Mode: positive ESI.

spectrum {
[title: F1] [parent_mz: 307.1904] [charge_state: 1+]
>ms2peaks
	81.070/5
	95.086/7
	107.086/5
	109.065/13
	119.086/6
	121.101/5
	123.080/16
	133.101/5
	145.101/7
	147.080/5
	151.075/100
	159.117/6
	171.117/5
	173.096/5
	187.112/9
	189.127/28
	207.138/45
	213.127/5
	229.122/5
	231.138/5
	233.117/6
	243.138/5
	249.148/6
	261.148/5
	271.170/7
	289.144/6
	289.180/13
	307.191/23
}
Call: Composition C18H27O4+; not identified further. Estimated probability 1.00. Observed at 433 s.
Peaks:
m/z 81.070 C6H9+
m/z 95.086 C7H11+
m/z 107.086 C8H11+
m/z 109.065 C7H9O+
m/z 119.086 C9H11+
m/z 121.101 C9H13+
m/z 123.080 C8H11O+
m/z 133.101 C10H13+
m/z 145.101 C11H13+
m/z 147.080 C10H11O+
m/z 151.075 C9H11O2+
m/z 159.117 C12H15+
m/z 171.117 C13H15+
m/z 173.096 C12H13O+
m/z 187.112 C13H15O+
m/z 189.127 C13H17O+
m/z 207.138 C13H19O2+
m/z 213.127 C15H17O+ loss of C3H10O3
m/z 229.122 C15H17O2+ loss of C3H10O2
m/z 231.138 C15H19O2+ loss of C3H8O2
m/z 233.117 C14H17O3+ loss of C4H10O
m/z 243.138 C16H19O2+ loss of C2H8O2
m/z 249.148 C15H21O3+ loss of C3H6O
m/z 261.148 C16H21O3+ loss of C2H6O
m/z 271.170 C18H23O2+ loss of 2 H2O
m/z 289.180 C18H25O3+ loss of H2O
m/z 307.191 C18H27O4+ precursor

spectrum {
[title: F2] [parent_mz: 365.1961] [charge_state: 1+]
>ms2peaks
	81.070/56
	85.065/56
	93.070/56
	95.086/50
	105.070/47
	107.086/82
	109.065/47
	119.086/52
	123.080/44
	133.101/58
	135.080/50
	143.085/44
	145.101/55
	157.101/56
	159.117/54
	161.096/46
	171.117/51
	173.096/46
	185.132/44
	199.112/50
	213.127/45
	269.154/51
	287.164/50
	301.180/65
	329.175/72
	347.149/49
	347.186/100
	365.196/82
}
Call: Ion C20H29O6+, likely [M+H]+ of C20H28O6; structure open. Estimated probability 0.83. Observed at 434 s.
Possible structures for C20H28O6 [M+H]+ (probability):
C=C1C(C(C)C)=CC2(O)C3(C)CC(=O)OC4(C(O)C(C)CCC34O)C12O (38%)
CC(C)C1C(O)C2OC23C2(C)CCC4=C(COC4=O)C2COC3(C)C1O (7%)
CC(C)C1(O)CC2OC23C2(C)CCC4=C(COC4=O)C2COC3(C)C1O (5%)
something else (50%)
Peaks:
m/z 81.070 C6H9+
m/z 85.065 C5H9O+
m/z 93.070 C7H9+
m/z 95.086 C7H11+
m/z 105.070 C8H9+
m/z 107.086 C8H11+
m/z 109.065 C7H9O+
m/z 119.086 C9H11+
m/z 123.080 C8H11O+
m/z 133.101 C10H13+
m/z 135.080 C9H11O+
m/z 143.085 C11H11+
m/z 145.101 C11H13+
m/z 157.101 C12H13+
m/z 159.117 C12H15+
m/z 161.096 C11H13O+
m/z 171.117 C13H15+
m/z 173.096 C12H13O+
m/z 185.132 C14H17+
m/z 199.112 C14H15O+
m/z 213.127 C15H17O+
m/z 269.154 C18H21O2+ loss of C2H8O4
m/z 287.164 C18H23O3+ loss of C2H6O3
m/z 301.180 C19H25O3+ loss of CH2O2 + H2O
m/z 329.175 C20H25O4+ loss of 2 H2O
m/z 347.186 C20H27O5+ loss of H2O
m/z 365.196 C20H29O6+ precursor

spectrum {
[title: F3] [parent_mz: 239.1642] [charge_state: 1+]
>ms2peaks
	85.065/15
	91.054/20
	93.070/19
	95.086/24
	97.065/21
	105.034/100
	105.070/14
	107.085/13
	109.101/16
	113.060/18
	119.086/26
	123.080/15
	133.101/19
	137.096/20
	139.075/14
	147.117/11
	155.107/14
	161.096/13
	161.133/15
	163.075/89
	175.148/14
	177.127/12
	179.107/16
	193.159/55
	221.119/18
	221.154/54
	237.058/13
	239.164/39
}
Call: Composition C14H23O3+; not identified further. Estimated probability 1.00. Observed at 436 s.
Peaks:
m/z 85.065 C5H9O+
m/z 91.054 C7H7+
m/z 93.070 C7H9+
m/z 95.086 C7H11+
m/z 97.065 C6H9O+
m/z 105.034 C7H5O+
m/z 105.070 C8H9+
m/z 107.085 C8H11+
m/z 109.101 C8H13+
m/z 113.060 C6H9O2+
m/z 119.086 C9H11+
m/z 123.080 C8H11O+
m/z 133.101 C10H13+
m/z 137.096 C9H13O+
m/z 139.075 C8H11O2+
m/z 147.117 C11H15+ loss of C3H8O3
m/z 155.107 C9H15O2+ loss of C5H8O
m/z 161.096 C11H13O+ loss of C3H10O2
m/z 161.133 C12H17+ loss of C2H6O3
m/z 175.148 C13H19+ loss of CH2O2 + H2O
m/z 177.127 C12H17O+ loss of C2H6O2
m/z 179.107 C11H15O2+ loss of C3H8O
m/z 193.159 C13H21O+ loss of CH2O2
m/z 221.154 C14H21O2+ loss of H2O
m/z 239.164 C14H23O3+ precursor

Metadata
Source given for the study: environmental samples
MS platform: Q Exactive
Study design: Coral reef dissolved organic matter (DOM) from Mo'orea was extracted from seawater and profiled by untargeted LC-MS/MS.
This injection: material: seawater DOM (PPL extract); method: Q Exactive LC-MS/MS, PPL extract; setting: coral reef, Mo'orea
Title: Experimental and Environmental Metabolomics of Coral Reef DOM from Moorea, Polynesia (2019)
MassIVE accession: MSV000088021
